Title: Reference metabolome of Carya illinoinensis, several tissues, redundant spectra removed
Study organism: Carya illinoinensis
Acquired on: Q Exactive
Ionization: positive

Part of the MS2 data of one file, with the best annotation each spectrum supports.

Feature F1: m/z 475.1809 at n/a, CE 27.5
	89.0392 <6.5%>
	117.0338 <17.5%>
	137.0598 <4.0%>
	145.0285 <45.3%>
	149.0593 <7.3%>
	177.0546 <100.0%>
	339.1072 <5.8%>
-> Fragment formulas: 177.0546 C10H9O3+, 149.0593 C9H9O2+, 145.0285 C9H5O2+, 117.0338 C8H5O+. C21H31O12+; most likely C21H30O12 as [M+H]+. No structure assigned.

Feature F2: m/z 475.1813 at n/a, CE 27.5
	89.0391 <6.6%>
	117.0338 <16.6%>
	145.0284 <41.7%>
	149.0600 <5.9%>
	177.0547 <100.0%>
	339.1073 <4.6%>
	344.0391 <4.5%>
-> Main product ions: 339.1073 C16H19O8+, 177.0547 C10H9O3+, 149.0600 C9H9O2+, 145.0284 C9H5O2+, 117.0338 C8H5O+, 89.0391 C7H5+. C21H31O12+; most likely C21H30O12 as [M+H]+. No structure assigned.

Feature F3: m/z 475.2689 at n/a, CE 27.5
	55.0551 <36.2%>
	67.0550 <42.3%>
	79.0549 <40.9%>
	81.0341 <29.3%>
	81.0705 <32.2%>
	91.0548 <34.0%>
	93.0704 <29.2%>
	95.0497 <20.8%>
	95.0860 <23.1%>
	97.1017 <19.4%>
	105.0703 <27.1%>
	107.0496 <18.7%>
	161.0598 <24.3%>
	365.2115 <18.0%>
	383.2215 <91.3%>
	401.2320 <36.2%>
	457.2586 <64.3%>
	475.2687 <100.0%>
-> Peaks explained: 457.2586 C27H37O6+, 383.2215 C24H31O4+, 79.0549 C6H7+, 67.0550 C5H7+. Composition C27H39O7+; not identified further.

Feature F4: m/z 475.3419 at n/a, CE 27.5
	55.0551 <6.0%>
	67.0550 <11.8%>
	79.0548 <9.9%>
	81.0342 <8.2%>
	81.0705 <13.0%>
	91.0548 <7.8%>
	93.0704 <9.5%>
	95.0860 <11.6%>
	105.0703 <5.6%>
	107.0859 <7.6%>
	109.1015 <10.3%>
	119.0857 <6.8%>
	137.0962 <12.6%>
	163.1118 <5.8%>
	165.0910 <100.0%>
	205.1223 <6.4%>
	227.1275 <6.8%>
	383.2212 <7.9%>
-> Peaks explained: 165.0910 C10H13O2+, 137.0962 C9H13O+, 81.0705 C6H9+. Composition C29H47O5+; not identified further.

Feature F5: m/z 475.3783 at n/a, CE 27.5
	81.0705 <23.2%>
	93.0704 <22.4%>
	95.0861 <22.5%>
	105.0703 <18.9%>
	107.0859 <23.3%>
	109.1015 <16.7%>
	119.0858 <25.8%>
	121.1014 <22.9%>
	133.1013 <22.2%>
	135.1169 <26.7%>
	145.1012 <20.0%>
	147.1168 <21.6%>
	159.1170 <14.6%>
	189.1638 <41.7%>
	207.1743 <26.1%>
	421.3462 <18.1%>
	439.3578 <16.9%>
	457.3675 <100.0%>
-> Main product ions: 457.3675 C30H49O3+, 189.1638 C14H21+, 135.1169 C10H15+. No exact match. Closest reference: Panaxadiol, CC1(C)CCCC(C)(C2CCC3(C)C2C(O)CC2C4(C)CCC(O)C(C)(C)C4CCC23C)O1 ([M+H]+ 461.3989), shifted by +13.9793 (+O -H2). So [M+H]+ of C30H50O4. Likely change: CH2 oxidized to a carbonyl. The formula is firmer than the structure.

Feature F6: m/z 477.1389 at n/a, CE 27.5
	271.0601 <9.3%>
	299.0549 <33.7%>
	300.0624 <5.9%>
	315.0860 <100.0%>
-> Fragments: 315.0860 C17H15O6+, 299.0549 C16H11O6+, 271.0601 C15H11O5+. C23H25O11+; most likely C23H24O11 as [M+H]+. No structure assigned.

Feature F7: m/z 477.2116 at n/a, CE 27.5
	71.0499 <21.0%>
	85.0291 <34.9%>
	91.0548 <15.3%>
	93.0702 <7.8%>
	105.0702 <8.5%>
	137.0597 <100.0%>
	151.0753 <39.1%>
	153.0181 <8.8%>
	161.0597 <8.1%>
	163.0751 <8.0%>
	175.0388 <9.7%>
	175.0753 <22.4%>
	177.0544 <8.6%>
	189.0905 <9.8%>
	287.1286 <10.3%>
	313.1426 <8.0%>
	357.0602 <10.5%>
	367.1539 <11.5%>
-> Fragment formulas: 151.0753 C9H11O2+, 137.0597 C8H9O2+. Composition C25H33O9+; not identified further.

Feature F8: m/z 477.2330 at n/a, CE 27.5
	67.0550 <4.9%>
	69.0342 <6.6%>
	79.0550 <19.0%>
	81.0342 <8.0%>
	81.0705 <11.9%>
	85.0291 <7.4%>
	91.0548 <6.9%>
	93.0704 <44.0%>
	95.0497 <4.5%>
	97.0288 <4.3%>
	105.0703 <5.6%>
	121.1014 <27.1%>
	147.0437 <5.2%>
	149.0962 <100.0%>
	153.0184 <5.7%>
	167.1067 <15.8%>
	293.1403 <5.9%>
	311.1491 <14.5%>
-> Assigned ions: 149.0962 C10H13O+, 93.0704 C7H9+. Composition C22H37O11+; not identified further.

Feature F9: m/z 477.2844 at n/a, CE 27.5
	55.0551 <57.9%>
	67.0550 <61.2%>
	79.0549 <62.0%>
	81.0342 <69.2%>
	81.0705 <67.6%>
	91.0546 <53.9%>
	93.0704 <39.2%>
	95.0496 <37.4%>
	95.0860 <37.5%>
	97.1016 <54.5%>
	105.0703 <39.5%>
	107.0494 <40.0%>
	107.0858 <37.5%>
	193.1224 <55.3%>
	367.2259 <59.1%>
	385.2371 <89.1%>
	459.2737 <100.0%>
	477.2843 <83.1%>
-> Peaks explained: 459.2737 C27H39O6+, 385.2371 C24H33O4+, 81.0342 C5H5O+. Composition C27H41O7+; not identified further.

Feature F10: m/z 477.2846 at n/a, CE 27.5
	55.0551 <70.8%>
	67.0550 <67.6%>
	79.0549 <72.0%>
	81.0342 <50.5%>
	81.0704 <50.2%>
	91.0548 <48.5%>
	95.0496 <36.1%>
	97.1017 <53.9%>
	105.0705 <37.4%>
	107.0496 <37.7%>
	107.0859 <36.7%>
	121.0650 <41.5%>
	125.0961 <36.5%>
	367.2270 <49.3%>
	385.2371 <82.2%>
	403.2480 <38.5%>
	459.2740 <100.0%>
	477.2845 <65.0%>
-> Fragment formulas: 459.2740 C27H39O6+, 385.2371 C24H33O4+, 97.1017 C7H13+, 79.0549 C6H7+, 67.0550 C5H7+, 55.0551 C4H7+. Composition C27H41O7+; not identified further.

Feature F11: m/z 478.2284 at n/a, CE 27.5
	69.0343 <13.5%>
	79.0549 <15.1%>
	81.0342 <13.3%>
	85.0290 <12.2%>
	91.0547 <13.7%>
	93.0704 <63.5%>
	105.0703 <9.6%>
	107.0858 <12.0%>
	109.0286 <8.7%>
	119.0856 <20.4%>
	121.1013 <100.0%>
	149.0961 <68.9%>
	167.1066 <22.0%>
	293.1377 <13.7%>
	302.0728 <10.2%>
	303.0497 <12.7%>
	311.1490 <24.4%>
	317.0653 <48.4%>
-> Fragment formulas: 149.0961 C10H13O+, 121.1013 C9H13+. C21H36NO11+; most likely C21H32O11 as [M+NH4]+. No structure assigned.

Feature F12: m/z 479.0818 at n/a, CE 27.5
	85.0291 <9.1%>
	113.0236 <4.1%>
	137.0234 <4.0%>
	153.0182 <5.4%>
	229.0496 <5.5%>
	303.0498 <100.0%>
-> Level 2: Quercetin-3-O-glucuronide | C21H18O13 | [M+H]+ | O=C(O)C1OC(Oc2c(-c3ccc(O)c(O)c3)oc3cc(O)cc(O)c3c2=O)C(O)C(O)C1O Stereochemistry is not determined.

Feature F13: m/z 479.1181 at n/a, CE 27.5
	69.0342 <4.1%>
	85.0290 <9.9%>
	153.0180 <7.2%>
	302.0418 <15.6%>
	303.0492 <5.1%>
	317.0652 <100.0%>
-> Fragment formulas: 317.0652 C16H13O7+, 153.0180 C7H5O4+, 85.0290 C4H5O2+, 69.0342 C4H5O+. Isorhamnetin-3-O-glucoside, C22H22O12, [M+H]+, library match (level 2). SMILES COc1cc(-c2oc3cc(O)cc(O)c3c(=O)c2OC2OC(CO)C(O)C(O)C2O)ccc1O Stereochemistry is not determined.

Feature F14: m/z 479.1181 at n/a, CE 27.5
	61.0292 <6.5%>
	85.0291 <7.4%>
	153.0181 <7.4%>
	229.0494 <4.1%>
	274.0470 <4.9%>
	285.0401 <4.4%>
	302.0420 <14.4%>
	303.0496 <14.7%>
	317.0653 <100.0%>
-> Assigned ions: 317.0653 C16H13O7+, 153.0181 C7H5O4+, 85.0291 C4H5O2+, 61.0292 C2H5O2+. Putatively Isorhamnetin-3-O-glucoside (C22H22O12, [M+H]+): C(O)C1OC(Oc2c(-c3ccc(O)c(OC)c3)oc3cc(O)cc(O)c3c2=O)C(O)C(O)C1O Isomers are not excluded.

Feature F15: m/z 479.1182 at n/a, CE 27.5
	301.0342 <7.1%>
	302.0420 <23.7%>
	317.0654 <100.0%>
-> Peaks explained: 317.0654 C16H13O7+, 301.0342 C15H9O7+. Composition C22H23O12+; not identified further.

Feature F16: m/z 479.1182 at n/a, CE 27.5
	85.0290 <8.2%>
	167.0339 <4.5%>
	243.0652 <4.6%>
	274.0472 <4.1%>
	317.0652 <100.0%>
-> Losses: C6H10O5 (an anhydrohexose) to 317.0652. C22H22O12, seen as [M+H]+. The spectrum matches Rhamnetin 3-galactoside, COc1cc(O)c2c(=O)c(OC3OC(CO)C(O)C(O)C3O)c(-c3ccc(O)c(O)c3)oc2c1 (MSI level 2). Stereochemistry is not determined.

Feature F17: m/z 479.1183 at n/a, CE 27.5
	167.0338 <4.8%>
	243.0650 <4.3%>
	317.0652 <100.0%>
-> Fragment formulas: 317.0652 C16H13O7+, 243.0650 C14H11O4+, 167.0338 C8H7O4+. Level 2: Rhamnetin 3-galactoside | C22H22O12 | [M+H]+ | COc1cc(O)c2c(=O)c(OC3OC(CO)C(O)C(O)C3O)c(-c3ccc(O)c(O)c3)oc2c1 A positional isomer or stereoisomer could give the same spectrum.

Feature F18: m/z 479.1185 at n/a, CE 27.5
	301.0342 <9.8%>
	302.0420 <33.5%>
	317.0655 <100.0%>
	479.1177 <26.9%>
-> Composition C22H23O12+; not identified further. Likely class: Flavonoids.

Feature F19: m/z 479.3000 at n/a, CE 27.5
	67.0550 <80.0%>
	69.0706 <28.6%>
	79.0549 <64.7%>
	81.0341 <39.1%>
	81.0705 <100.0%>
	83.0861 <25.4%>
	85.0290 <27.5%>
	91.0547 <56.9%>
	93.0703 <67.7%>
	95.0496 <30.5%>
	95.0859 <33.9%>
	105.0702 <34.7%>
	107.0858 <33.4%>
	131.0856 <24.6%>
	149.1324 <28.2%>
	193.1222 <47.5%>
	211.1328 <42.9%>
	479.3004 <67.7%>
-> Main product ions: 93.0703 C7H9+, 81.0705 C6H9+, 67.0550 C5H7+. Composition C27H43O7+; not identified further.

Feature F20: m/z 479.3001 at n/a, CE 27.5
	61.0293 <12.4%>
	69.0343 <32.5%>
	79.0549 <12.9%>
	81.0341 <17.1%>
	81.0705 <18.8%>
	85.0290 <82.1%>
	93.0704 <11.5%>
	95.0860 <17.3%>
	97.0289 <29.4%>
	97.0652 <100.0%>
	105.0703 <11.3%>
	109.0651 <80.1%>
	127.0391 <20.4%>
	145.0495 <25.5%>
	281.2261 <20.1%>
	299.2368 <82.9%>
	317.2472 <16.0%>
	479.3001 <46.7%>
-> Main product ions: 299.2368 C21H31O+, 109.0651 C7H9O+, 97.0652 C6H9O+, 97.0289 C5H5O2+, 85.0290 C4H5O2+, 69.0343 C4H5O+. C27H43O7+; most likely C27H42O7 as [M+H]+. No structure assigned.
Chance of each structure for C27H42O7 [M+H]+: CC(OC1OC(CO)C(O)C(O)C1O)C1CCC2C3CCC4=CC(=O)CCC4(C)C3CCC12C (in silico): 0.11 | CC12CCC(=O)C=C1CCC1C2CCC2(C)C(CCOC3OC(CO)C(O)C(O)C3O)CCC12 (in silico): 0.04 | something else: 0.85

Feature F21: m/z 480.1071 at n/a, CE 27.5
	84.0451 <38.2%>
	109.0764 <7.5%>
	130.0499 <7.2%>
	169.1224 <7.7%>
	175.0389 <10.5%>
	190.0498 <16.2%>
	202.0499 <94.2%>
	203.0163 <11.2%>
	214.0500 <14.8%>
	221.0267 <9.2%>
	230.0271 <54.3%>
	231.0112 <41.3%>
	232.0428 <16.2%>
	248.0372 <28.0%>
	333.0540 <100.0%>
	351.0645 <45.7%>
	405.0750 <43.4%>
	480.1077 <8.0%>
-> Fragments: 351.0645 C15H15N2O6S+, 333.0540 C15H13N2O5S+, 230.0271 C12H8NO2S+. C20H22N3O9S+; most likely C20H21N3O9S as [M+H]+. No structure assigned.
Chance of each structure for C20H21N3O9S [M+H]+: NC(CCC(=O)NC(CSC1=CC(=O)c2cccc(O)c2C1=O)C(=O)NCC(=O)O)C(=O)O: 0.22 | NC(CCC(=O)NC(CSC1=CC(=O)c2c(O)cccc2C1=O)C(=O)NCC(=O)O)C(=O)O (in silico): 0.06 | something else: 0.72

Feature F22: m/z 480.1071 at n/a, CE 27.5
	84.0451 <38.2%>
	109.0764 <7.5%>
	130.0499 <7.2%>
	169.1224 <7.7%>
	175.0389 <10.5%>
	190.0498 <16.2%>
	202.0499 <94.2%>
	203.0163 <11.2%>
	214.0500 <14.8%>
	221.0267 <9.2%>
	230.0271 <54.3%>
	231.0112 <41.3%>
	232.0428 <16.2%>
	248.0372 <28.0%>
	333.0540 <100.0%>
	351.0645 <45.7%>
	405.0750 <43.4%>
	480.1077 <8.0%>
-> Fragment formulas: 351.0645 C15H15N2O6S+, 333.0540 C15H13N2O5S+, 230.0271 C12H8NO2S+. C20H22N3O9S+; most likely C20H21N3O9S as [M+H]+. No structure assigned. Likely class: Carboxylic acids and derivatives.
Chance of each structure for C20H21N3O9S [M+H]+: NC(CCC(=O)NC(CSC1=CC(=O)c2cccc(O)c2C1=O)C(=O)NCC(=O)O)C(=O)O: 0.22 | NC(CCC(=O)NC(CSC1=CC(=O)c2c(O)cccc2C1=O)C(=O)NCC(=O)O)C(=O)O (in silico): 0.06 | something else: 0.72

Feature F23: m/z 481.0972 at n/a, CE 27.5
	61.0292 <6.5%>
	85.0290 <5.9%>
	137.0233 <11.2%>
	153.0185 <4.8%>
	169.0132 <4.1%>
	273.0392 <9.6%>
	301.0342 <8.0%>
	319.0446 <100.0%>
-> Fragments: 319.0446 C15H11O8+, 273.0392 C14H9O6+, 137.0233 C7H5O3+. Myricetin-3-O-galactoside, O=c1c(OC2OC(CO)C(O)C(O)C2O)c(-c2cc(O)c(O)c(O)c2)oc2cc(O)cc(O)c12 or a close isomer (C21H20O13, [M+H]+).
Chance of each structure for C21H20O13 [M+H]+: Myricetin-3-O-galactoside, O=c1c(OC2OC(CO)C(O)C(O)C2O)c(-c2cc(O)c(O)c(O)c2)oc2cc(O)cc(O)c12: 0.43 | something else: 0.57

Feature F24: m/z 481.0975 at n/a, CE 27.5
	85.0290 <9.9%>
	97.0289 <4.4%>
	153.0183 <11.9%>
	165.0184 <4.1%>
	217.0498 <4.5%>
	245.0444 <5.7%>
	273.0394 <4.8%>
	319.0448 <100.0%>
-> Losses: C6H10O5 (an anhydrohexose) to 319.0448. Diagnostic: 153.0183 flavonoid A-ring RDA ion (1,3A+). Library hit: Myricetin-3-O-galactoside; C21H20O13; [M+H]+; O=c1c(OC2OC(CO)C(O)C(O)C2O)c(-c2cc(O)c(O)c(O)c2)oc2cc(O)cc(O)c12. No standard was run, so an isomer is possible.

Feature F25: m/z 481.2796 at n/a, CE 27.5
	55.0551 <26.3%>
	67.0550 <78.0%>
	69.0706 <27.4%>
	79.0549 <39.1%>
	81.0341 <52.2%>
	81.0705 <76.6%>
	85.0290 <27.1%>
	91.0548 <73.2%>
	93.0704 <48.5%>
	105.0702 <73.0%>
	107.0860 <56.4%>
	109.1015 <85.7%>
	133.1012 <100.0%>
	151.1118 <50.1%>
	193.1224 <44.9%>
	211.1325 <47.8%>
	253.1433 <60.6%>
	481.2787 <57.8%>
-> Assigned ions: 133.1012 C10H13+, 109.1015 C8H13+, 105.0702 C8H9+, 91.0548 C7H7+, 81.0705 C6H9+, 67.0550 C5H7+. Composition C26H41O8+; not identified further.

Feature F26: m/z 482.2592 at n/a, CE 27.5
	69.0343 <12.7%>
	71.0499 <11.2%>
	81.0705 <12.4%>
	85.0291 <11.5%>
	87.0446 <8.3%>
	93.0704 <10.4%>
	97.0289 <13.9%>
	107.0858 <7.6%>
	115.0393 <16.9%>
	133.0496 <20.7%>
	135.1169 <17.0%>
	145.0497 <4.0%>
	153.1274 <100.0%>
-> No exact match. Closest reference: a known compound, CC(O)C=CC1C(C)CC(OC2OC(COC3OCC(O)(CO)C3O)C(O)C(O)C2O)CC1(C)C ([M+NH4]+ 524.3065), shifted by -42.0470 (-C3H6). So [M+NH4]+ of C21H36O11. The scaffold is a hypothesis.

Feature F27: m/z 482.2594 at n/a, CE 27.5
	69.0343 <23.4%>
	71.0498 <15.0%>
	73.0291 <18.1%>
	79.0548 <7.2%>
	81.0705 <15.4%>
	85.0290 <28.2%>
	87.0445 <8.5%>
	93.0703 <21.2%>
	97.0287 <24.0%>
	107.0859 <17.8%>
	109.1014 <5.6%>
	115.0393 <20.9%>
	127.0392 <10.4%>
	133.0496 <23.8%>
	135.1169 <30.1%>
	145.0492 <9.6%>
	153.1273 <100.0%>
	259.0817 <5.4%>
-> Level 3: related to the [M+NH4]+ ion of a known compound, CC(O)C=CC1C(C)CC(OC2OC(COC3OCC(O)(CO)C3O)C(O)C(O)C2O)CC1(C)C, with -C3H6 (-42.0470 Da). Formula C21H36O11, [M+NH4]+. The formula is firmer than the structure.

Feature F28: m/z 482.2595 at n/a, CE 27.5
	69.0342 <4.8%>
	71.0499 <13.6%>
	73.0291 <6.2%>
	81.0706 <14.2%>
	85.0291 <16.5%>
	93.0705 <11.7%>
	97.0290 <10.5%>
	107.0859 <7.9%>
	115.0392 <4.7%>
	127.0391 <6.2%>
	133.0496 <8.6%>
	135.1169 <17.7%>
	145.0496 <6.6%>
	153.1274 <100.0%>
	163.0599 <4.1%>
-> Peaks explained: 153.1274 C10H17O+, 135.1169 C10H15+, 85.0291 C4H5O2+. C21H40NO11+; most likely C21H36O11 as [M+NH4]+. No structure assigned.
Chance of each structure for C21H36O11 [M+NH4]+: C=CC1(C)CCC(C(C)(C)OC2OC(COC3OCC(O)(CO)C3O)C(O)C(O)C2O)O1: 0.13 | CC1(C)C2CCC(O)(COC3OC(COC4OCC(O)(CO)C4O)C(O)C(O)C3O)C1C2: 0.04 | CC1(C)OC2(C)CCC1CC2OC1OC(COC2OCC(O)(CO)C2O)C(O)C(O)C1O: 0.04 | Linalool oxide D 3-[apiosyl-(1->6)-glucoside], C=CC1(C)CCC(OC2OC(COC3OCC(O)(CO)C3O)C(O)C(O)C2O)C(C)(C)O1: 0.04 | something else: 0.75

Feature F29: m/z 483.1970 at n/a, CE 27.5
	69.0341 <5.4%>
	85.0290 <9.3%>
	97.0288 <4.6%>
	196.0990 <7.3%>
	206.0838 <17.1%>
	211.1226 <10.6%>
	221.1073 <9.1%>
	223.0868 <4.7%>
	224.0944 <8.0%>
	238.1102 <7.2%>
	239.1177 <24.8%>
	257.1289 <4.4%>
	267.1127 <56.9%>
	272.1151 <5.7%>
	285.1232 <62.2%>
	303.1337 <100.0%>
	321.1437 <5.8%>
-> Peaks explained: 303.1337 C16H19N2O4+, 285.1232 C16H17N2O3+, 239.1177 C15H15N2O+, 221.1073 C15H13N2+, 211.1226 C14H15N2+, 85.0290 C4H5O2+. C22H31N2O10+; most likely C22H30N2O10 as [M+H]+. No structure assigned.
